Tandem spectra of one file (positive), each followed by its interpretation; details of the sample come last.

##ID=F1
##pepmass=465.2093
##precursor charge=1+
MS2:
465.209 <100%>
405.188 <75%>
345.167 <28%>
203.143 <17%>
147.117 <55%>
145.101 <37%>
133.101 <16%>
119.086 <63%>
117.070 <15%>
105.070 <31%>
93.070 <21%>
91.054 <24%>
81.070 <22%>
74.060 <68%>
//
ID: Ion C22H34NaO9+, likely [M+Na]+ of C22H34O9; structure open. Eluted at 301 s.
Peak formulas, by exact mass: 81.070 C6H9+ | 91.054 C7H7+ | 93.070 C7H9+ | 105.070 C8H9+ | 117.070 C9H9+ | 119.086 C9H11+ | 145.101 C11H13+ | 147.117 C11H15+ | 203.143 C14H19O+ | 345.167 C18H26NaO5+ | 405.188 C20H30NaO7+ | 465.209 C22H34NaO9+ precursor

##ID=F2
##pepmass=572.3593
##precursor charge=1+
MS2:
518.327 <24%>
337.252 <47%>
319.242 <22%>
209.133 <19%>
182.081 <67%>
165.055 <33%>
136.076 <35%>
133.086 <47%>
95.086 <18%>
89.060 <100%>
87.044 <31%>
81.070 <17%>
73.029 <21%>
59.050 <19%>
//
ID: [M+H]+ of C33H49NO7: Tyr-CA, CC(CCC(=O)NC(Cc1ccc(O)cc1)C(=O)O)C1CCC2C3C(O)CC4CC(O)CCC4(C)C3CC(O)C12C, or an isomer much like it. Class: Steroids and steroid derivatives. Eluted at 286 s.
Peak formulas, by exact mass: 59.050 C3H7O+ | 73.029 C3H5O2+ | 81.070 C6H9+ | 87.044 C4H7O2+ | 95.086 C7H11+ | 136.076 C8H10NO+ | 165.055 C9H9O3+ | 182.081 C9H12NO3+ | 209.133 C16H17+ | 319.242 C24H31+ | 337.252 C24H33O+ | 518.327 C33H44NO4+
Ranked candidates for C33H49NO7 [M+H]+: Tyr-CA, CC(CCC(=O)NC(Cc1ccc(O)cc1)C(=O)O)C1CCC2C3C(O)CC4CC(O)CCC4(C)C3CC(O)C12C (14%) | not listed (86%)

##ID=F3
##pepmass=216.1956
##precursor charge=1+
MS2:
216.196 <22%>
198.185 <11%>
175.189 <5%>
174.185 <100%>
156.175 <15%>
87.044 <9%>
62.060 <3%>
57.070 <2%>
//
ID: Ion formula C12H26NO2+; adduct and structure open. Class: Carboxylic acids and derivatives. Eluted at 282 s.
Peak formulas, by exact mass: 87.044 C4H7O2+ | 156.175 C10H22N+ | 174.185 C10H24NO+ | 198.185 C12H24NO+ | 216.196 C12H26NO2+ precursor

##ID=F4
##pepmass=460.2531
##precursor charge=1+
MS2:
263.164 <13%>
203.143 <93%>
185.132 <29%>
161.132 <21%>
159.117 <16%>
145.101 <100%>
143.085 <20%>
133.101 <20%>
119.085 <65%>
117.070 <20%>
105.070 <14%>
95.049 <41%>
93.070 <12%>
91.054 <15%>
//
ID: Ion C22H38NO9+, likely [M+NH4]+ of C22H34O9; structure open. Eluted at 301 s.
Peak formulas, by exact mass: 91.054 C7H7+ | 93.070 C7H9+ | 95.049 C6H7O+ | 105.070 C8H9+ | 117.070 C9H9+ | 119.085 C9H11+ | 143.085 C11H11+ | 145.101 C11H13+ | 159.117 C12H15+ | 161.132 C12H17+ | 185.132 C14H17+ | 203.143 C14H19O+ | 263.164 C16H23O3+

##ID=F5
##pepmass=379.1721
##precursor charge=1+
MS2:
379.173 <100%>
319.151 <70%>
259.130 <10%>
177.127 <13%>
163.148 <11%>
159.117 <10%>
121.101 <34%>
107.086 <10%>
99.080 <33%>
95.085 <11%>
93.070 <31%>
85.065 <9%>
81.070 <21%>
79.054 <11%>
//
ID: Ion C18H28NaO7+, likely [M+Na]+ of C18H28O7; structure open. Eluted at 282 s.
Peak formulas, by exact mass: 79.054 C6H7+ | 81.070 C6H9+ | 85.065 C5H9O+ | 93.070 C7H9+ | 95.085 C7H11+ | 99.080 C6H11O+ | 107.086 C8H11+ | 121.101 C9H13+ | 159.117 C12H15+ | 163.148 C12H19+ | 177.127 C12H17O+ | 259.130 C14H20NaO3+ | 319.151 C16H24NaO5+ | 379.173 C18H28NaO7+ precursor

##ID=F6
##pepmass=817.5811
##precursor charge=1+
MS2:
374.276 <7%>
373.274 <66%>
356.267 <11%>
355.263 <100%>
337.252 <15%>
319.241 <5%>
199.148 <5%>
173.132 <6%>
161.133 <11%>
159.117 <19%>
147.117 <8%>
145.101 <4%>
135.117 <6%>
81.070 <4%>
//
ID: Ion formula C48H81O10+; adduct and structure open. Class: Steroids and steroid derivatives. Eluted at 290 s.
Peak formulas, by exact mass: 81.070 C6H9+ | 135.117 C10H15+ | 145.101 C11H13+ | 147.117 C11H15+ | 159.117 C12H15+ | 161.133 C12H17+ | 173.132 C13H17+ | 199.148 C15H19+ | 319.241 C24H31+ | 337.252 C24H33O+ | 355.263 C24H35O2+ | 373.274 C24H37O3+
Ranked candidates for C24H40O5 [2M+H]+: Muricholic acid, CC(CCC(=O)O)C1CCC2C3C(O)C(O)C4CC(O)CCC4(C)C3CCC12C (30%) | not listed (70%)

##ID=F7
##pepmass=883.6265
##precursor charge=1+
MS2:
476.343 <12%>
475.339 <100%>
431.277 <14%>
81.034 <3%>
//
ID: No confident match or formula. Eluted at 298 s.

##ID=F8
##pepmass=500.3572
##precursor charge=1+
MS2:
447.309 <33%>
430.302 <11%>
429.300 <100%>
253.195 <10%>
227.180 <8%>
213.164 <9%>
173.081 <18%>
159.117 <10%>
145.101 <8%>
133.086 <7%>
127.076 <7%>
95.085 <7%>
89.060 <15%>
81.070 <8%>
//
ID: Level 3: related to the [M+NH4]+ ion of trihydroxycholestanoic acid, CC(CCCC(C)C1CCC2C3C(O)CC4CC(O)CCC4(C)C3CC(O)C12C)C(=O)O, with +O2 (+31.9898 Da). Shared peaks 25, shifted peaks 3. That gives C27H46O7 ([M+NH4]+). Reads as two more oxygens. The link is tentative. Eluted at 285 s.
Peak formulas, by exact mass: 81.070 C6H9+ | 95.085 C7H11+ | 127.076 C7H11O2+ | 145.101 C11H13+ | 159.117 C12H15+ | 213.164 C16H21+ | 227.180 C17H23+ | 253.195 C19H25+ | 429.300 C27H41O4+ | 447.309 C27H43O5+

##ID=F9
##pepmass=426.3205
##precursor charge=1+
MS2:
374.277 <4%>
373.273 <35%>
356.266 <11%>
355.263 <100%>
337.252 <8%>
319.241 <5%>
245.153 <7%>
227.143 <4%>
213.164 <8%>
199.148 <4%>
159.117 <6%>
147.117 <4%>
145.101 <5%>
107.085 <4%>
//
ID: Level 2: cholic acid | C24H40O5 | [M+NH4]+ | CC12C(O)CC3C(C(O)CC4CC(O)CCC43C)C1CCC2C(C)CCC(=O)O. Compound class: Lipids and lipid-like molecules / Steroids and steroid derivatives. Eluted at 294 s.
Peak formulas, by exact mass: 107.085 C8H11+ | 145.101 C11H13+ | 147.117 C11H15+ | 159.117 C12H15+ | 199.148 C15H19+ | 213.164 C16H21+ | 227.143 C16H19O+ | 337.252 C24H33O+ | 355.263 C24H35O2+ | 373.273 C24H37O3+

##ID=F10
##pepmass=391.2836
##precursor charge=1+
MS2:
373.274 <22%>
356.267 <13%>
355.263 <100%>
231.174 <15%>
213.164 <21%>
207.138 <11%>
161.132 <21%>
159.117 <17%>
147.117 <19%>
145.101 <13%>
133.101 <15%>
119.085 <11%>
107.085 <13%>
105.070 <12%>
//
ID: Neutral formula C24H40O5 ([M+H-H2O]+); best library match cholic acid, SMILES CC(CCC(=O)O)C1CCC2C3C(O)CC4CC(O)CCC4(C)C3CC(O)C12C. The spectrum does not separate it from CC(CCC(=O)O)C1CCC2(O)C3C(O)CC4CC(O)CCC4(C)C3CCC12C. Compound class: Lipids and lipid-like molecules > Steroids and steroid derivatives. Eluted at 294 s.
Peak formulas, by exact mass: 105.070 C8H9+ | 107.085 C8H11+ | 119.085 C9H11+ | 145.101 C11H13+ | 147.117 C11H15+ | 159.117 C12H15+ | 161.132 C12H17+ | 207.138 C13H19O2+ | 213.164 C16H21+ | 231.174 C16H23O+ | 355.263 C24H35O2+ | 373.274 C24H37O3+

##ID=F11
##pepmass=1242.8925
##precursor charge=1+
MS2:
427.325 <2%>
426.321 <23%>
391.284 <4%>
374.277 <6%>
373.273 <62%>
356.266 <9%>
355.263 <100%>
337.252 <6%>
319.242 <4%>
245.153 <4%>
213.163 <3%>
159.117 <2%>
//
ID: Unknown. Eluted at 297 s.

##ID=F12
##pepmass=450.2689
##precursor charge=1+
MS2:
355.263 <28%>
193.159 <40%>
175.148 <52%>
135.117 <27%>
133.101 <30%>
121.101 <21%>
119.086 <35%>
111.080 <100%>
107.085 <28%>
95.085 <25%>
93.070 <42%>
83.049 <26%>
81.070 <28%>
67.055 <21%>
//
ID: Ion C21H40NO9+, likely [M+NH4]+ of C21H36O9; structure open. Class: Carboxylic acids and derivatives. Eluted at 295 s.
Peak formulas, by exact mass: 67.055 C5H7+ | 81.070 C6H9+ | 83.049 C5H7O+ | 93.070 C7H9+ | 95.085 C7H11+ | 107.085 C8H11+ | 111.080 C7H11O+ | 119.086 C9H11+ | 121.101 C9H13+ | 135.117 C10H15+ | 175.148 C13H19+ | 193.159 C13H21O+

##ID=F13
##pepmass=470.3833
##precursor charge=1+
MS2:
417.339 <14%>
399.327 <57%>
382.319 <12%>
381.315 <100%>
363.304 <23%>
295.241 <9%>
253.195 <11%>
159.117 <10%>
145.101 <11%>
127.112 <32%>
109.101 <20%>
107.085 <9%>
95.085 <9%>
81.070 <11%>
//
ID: Ion C27H52NO5+, likely [M+NH4]+ of C27H48O5; structure open. Class: Steroids and steroid derivatives. Eluted at 299 s.
Peak formulas, by exact mass: 81.070 C6H9+ | 95.085 C7H11+ | 107.085 C8H11+ | 109.101 C8H13+ | 127.112 C8H15O+ | 145.101 C11H13+ | 159.117 C12H15+ | 253.195 C19H25+ | 381.315 C27H41O+ | 399.327 C27H43O2+
Ranked candidates for C27H48O5 [M+NH4]+: 5beta-Bufol, CC(CCCC(C)(O)CO)C1CCC2C3C(O)CC4CC(O)CCC4(C)C3CC(O)C12C (14%) | 5b-Cholestane-3a,7a,12a,24,25-pentol, CC(CCC(O)C(C)(C)O)C1CCC2C3C(O)CC4CC(O)CCC4(C)C3CC(O)C12C (8%) | 5b-Cholestane-3a,7a,12a,23R,25-pentol, CC(CC(O)CC(C)(C)O)C1CCC2C3C(O)CC4CC(O)CCC4(C)C3CC(O)C12C (5%) | 5beta-cholestane-3alpha,7alpha,12alpha,24,26-pentol, CC(CO)C(O)CCC(C)C1CCC2C3C(O)CC4CC(O)CCC4(C)C3CC(O)C12C (4%) | not listed (69%)

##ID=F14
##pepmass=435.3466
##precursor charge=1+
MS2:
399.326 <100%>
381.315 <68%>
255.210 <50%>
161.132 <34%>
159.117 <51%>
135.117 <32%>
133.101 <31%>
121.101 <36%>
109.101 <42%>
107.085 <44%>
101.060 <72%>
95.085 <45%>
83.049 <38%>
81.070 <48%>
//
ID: Ion formula C27H47O4+; adduct and structure open. Class: Steroids and steroid derivatives. Eluted at 302 s.
Peak formulas, by exact mass: 81.070 C6H9+ | 83.049 C5H7O+ | 95.085 C7H11+ | 101.060 C5H9O2+ | 107.085 C8H11+ | 109.101 C8H13+ | 121.101 C9H13+ | 135.117 C10H15+ | 159.117 C12H15+ | 161.132 C12H17+ | 381.315 C27H41O+ | 399.326 C27H43O2+

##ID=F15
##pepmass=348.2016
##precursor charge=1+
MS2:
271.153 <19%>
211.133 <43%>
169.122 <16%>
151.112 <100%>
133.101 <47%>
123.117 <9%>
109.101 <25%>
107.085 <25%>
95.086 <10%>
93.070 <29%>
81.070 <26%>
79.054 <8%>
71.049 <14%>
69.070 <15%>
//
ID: Ion C16H30NO7+, likely [M+NH4]+ of C16H26O7; structure open. Eluted at 280 s.
Peak formulas, by exact mass: 69.070 C5H9+ | 71.049 C4H7O+ | 79.054 C6H7+ | 81.070 C6H9+ | 93.070 C7H9+ | 95.086 C7H11+ | 107.085 C8H11+ | 109.101 C8H13+ | 123.117 C9H15+ | 151.112 C10H15O+ | 169.122 C10H17O2+ | 211.133 C12H19O3+ | 271.153 C14H23O5+

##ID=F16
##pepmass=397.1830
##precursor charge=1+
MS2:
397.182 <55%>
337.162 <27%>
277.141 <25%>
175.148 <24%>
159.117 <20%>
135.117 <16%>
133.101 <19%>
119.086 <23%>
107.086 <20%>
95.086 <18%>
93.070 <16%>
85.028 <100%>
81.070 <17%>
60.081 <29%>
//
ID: Ion C18H30NaO8+, likely [M+Na]+ of C18H30O8; structure open. Eluted at 281 s.
Peak formulas, by exact mass: 81.070 C6H9+ | 85.028 C4H5O2+ | 93.070 C7H9+ | 95.086 C7H11+ | 107.086 C8H11+ | 119.086 C9H11+ | 135.117 C10H15+ | 159.117 C12H15+ | 175.148 C13H19+ | 277.141 C14H22NaO4+ | 337.162 C16H26NaO6+ | 397.182 C18H30NaO8+ precursor

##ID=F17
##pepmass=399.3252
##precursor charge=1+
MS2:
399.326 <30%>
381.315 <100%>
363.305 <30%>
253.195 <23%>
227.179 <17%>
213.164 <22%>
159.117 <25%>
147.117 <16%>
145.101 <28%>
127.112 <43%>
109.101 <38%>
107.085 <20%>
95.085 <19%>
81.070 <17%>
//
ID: Ion formula C27H43O2+; adduct and structure open. Class: Steroids and steroid derivatives. Possibly an in-source product of F13. Eluted at 299 s.
Peak formulas, by exact mass: 81.070 C6H9+ | 95.085 C7H11+ | 107.085 C8H11+ | 109.101 C8H13+ | 127.112 C8H15O+ | 145.101 C11H13+ | 147.117 C11H15+ | 159.117 C12H15+ | 213.164 C16H21+ | 227.179 C17H23+ | 253.195 C19H25+ | 363.305 C27H39+ | 381.315 C27H41O+ | 399.326 C27H43O2+ precursor

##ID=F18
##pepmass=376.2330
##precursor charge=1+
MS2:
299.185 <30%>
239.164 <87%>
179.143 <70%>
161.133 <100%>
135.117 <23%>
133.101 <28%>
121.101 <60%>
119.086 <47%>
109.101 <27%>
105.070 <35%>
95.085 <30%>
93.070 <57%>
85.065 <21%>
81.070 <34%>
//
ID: Ion C18H34NO7+, likely [M+NH4]+ of C18H30O7; structure open. Eluted at 286 s.
Peak formulas, by exact mass: 81.070 C6H9+ | 85.065 C5H9O+ | 93.070 C7H9+ | 95.085 C7H11+ | 105.070 C8H9+ | 109.101 C8H13+ | 119.086 C9H11+ | 121.101 C9H13+ | 135.117 C10H15+ | 161.133 C12H17+ | 179.143 C12H19O+ | 239.164 C14H23O3+ | 299.185 C16H27O5+

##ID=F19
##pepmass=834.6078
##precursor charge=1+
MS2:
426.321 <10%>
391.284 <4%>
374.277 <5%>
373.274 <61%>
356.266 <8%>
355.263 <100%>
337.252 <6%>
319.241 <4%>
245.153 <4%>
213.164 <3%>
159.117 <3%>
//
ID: Ion formula C48H84NO10+; adduct and structure open. Eluted at 296 s.
Peak formulas, by exact mass: 245.153 C16H21O2+ | 319.241 C24H31+ | 337.252 C24H33O+ | 355.263 C24H35O2+ | 373.274 C24H37O3+ | 426.321 C24H44NO5+

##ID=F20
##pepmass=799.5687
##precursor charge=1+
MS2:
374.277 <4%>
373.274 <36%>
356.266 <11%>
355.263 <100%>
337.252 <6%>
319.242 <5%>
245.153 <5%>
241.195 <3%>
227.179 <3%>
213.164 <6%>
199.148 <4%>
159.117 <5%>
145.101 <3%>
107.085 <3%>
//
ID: Not annotated. Eluted at 297 s.

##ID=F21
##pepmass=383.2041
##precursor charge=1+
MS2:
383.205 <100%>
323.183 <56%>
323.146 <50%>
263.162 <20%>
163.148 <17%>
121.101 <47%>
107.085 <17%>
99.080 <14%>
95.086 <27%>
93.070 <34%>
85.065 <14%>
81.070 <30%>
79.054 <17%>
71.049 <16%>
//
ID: Ion C18H32NaO7+, likely [M+Na]+ of C18H32O7; structure open. Eluted at 284 s.
Peak formulas, by exact mass: 71.049 C4H7O+ | 79.054 C6H7+ | 81.070 C6H9+ | 85.065 C5H9O+ | 93.070 C7H9+ | 95.086 C7H11+ | 99.080 C6H11O+ | 107.085 C8H11+ | 121.101 C9H13+ | 163.148 C12H19+ | 263.162 C14H24NaO3+ | 323.146 C15H24NaO6+ | 323.183 C16H28NaO5+ | 383.205 C18H32NaO7+ precursor

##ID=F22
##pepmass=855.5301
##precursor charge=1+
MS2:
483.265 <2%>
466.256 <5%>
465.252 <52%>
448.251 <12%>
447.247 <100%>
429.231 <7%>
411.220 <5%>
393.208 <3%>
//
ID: No annotation. Eluted at 295 s.

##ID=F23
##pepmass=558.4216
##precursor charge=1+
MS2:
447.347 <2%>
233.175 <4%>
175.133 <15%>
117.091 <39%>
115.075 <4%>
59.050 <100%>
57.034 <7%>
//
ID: [M+NH4]+ of C27H56O10: PPG (9), CC(O)COC(C)COC(C)COC(C)COC(C)COC(C)COC(C)COC(C)COC(C)CO. Class: Organooxygen compounds. Eluted at 292 s.
Peak formulas, by exact mass: 57.034 C3H5O+ | 59.050 C3H7O+ | 115.075 C6H11O2+ | 117.091 C6H13O2+ | 175.133 C9H19O3+ | 233.175 C12H25O4+
Ranked candidates for C27H56O10 [M+NH4]+: PPG (9), CC(O)COC(C)COC(C)COC(C)COC(C)COC(C)COC(C)COC(C)COC(C)CO (97%) | not listed (3%)

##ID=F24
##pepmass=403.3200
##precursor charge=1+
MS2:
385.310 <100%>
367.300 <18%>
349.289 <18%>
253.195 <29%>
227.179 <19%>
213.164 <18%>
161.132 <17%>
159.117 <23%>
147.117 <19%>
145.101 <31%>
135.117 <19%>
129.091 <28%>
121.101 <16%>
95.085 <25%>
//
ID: Ion formula C26H43O3+; adduct and structure open. Class: Steroids and steroid derivatives. Eluted at 289 s.
Peak formulas, by exact mass: 95.085 C7H11+ | 121.101 C9H13+ | 129.091 C7H13O2+ | 135.117 C10H15+ | 145.101 C11H13+ | 147.117 C11H15+ | 159.117 C12H15+ | 161.132 C12H17+ | 213.164 C16H21+ | 227.179 C17H23+ | 349.289 C26H37+ | 367.300 C26H39O+ | 385.310 C26H41O2+

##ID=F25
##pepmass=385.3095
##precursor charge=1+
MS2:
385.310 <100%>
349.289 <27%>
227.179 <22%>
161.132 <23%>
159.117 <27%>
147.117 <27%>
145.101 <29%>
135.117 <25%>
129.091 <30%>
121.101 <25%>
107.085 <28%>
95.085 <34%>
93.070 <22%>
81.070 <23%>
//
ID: Level 3: related to the [M+H-H2O]+ ion of 24-oxocholesterol (LMST01010133), CC(C)C(=O)CCC(C)C1CCC2C3CC=C4CC(O)CCC4(C)C3CCC12C, with +O -CH2 (+1.9793 Da). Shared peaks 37, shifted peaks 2. That gives C26H41O2+. Treat the relationship as a lead only. Possibly an in-source product of F24. Eluted at 289 s.
Peak formulas, by exact mass: 81.070 C6H9+ | 93.070 C7H9+ | 95.085 C7H11+ | 107.085 C8H11+ | 121.101 C9H13+ | 129.091 C7H13O2+ | 135.117 C10H15+ | 145.101 C11H13+ | 147.117 C11H15+ | 159.117 C12H15+ | 161.132 C12H17+ | 385.310 C26H41O2+ precursor

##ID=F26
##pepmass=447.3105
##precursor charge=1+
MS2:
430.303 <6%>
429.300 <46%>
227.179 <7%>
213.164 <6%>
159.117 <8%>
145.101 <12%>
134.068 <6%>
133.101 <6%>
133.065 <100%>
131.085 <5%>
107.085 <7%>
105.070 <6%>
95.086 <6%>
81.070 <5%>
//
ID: Best ion formula, uncertain: C27H43O5+. Eluted at 287 s.
Peak formulas, by exact mass: 81.070 C6H9+ | 95.086 C7H11+ | 105.070 C8H9+ | 107.085 C8H11+ | 131.085 C10H11+ | 133.065 C9H9O+ | 145.101 C11H13+ | 159.117 C12H15+ | 213.164 C16H21+ | 227.179 C17H23+ | 429.300 C27H41O4+

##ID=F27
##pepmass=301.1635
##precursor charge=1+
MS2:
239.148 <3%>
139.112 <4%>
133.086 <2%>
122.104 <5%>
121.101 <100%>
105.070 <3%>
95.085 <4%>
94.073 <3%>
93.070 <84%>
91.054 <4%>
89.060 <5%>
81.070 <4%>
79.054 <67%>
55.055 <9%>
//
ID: Ion C15H25O6+, likely [M+H]+ of C15H24O6; structure open. Eluted at 290 s.
Peak formulas, by exact mass: 55.055 C4H7+ | 79.054 C6H7+ | 89.060 C4H9O2+ | 93.070 C7H9+ | 121.101 C9H13+

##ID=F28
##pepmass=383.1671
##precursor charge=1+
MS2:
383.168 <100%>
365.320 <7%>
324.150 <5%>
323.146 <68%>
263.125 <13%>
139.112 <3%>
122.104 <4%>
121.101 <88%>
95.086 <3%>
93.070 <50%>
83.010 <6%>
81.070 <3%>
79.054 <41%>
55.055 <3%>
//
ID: Ion C17H28NaO8+, likely [M+Na]+ of C17H28O8; structure open. Class: Carboxylic acids and derivatives. Eluted at 290 s.
Peak formulas, by exact mass: 79.054 C6H7+ | 83.010 C2H4NaO2+ | 93.070 C7H9+ | 121.101 C9H13+ | 263.125 C13H20NaO4+ | 323.146 C15H24NaO6+ | 383.168 C17H28NaO8+ precursor
Ranked candidates for C17H28O8 [M+Na]+: 4,6,8-triacetyloxynonan-2-yl acetate, CC(=O)OC(C)CC(CC(CC(C)OC(C)=O)OC(C)=O)OC(C)=O (6%) | [(2R,3R,4R,5S)-3,4,5-triacetyloxynonan-2-yl] acetate, CCCCC(OC(C)=O)C(OC(C)=O)C(OC(C)=O)C(C)OC(C)=O (4%) | not listed (90%)

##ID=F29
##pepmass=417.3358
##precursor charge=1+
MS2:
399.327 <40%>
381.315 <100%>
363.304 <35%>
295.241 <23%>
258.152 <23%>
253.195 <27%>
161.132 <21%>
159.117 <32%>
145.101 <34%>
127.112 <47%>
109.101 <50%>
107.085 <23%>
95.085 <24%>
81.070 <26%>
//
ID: Ion formula C27H45O3+; adduct and structure open. Class: Steroids and steroid derivatives. Eluted at 299 s.
Peak formulas, by exact mass: 81.070 C6H9+ | 95.085 C7H11+ | 107.085 C8H11+ | 109.101 C8H13+ | 127.112 C8H15O+ | 145.101 C11H13+ | 159.117 C12H15+ | 161.132 C12H17+ | 363.304 C27H39+ | 381.315 C27H41O+ | 399.327 C27H43O2+

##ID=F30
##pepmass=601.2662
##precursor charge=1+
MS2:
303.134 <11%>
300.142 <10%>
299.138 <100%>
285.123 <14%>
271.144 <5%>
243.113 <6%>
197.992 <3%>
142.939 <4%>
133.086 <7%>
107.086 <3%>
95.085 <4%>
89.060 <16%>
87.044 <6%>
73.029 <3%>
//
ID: Ion formula C33H37N4O7+; adduct and structure open. Class: Tetrapyrroles and derivatives. Eluted at 292 s.
Peak formulas, by exact mass: 87.044 C4H7O2+ | 243.113 C14H15N2O2+ | 271.144 C16H19N2O2+ | 285.123 C16H17N2O3+ | 299.138 C17H19N2O3+ | 303.134 C16H19N2O4+

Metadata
Organism or sample type: Homo sapiens
Mass spectrometer: Q Exactive
Study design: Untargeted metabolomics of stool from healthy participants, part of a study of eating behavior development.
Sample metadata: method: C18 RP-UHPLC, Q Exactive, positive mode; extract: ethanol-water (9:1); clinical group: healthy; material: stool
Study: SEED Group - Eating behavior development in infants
Keywords: Metabolomics
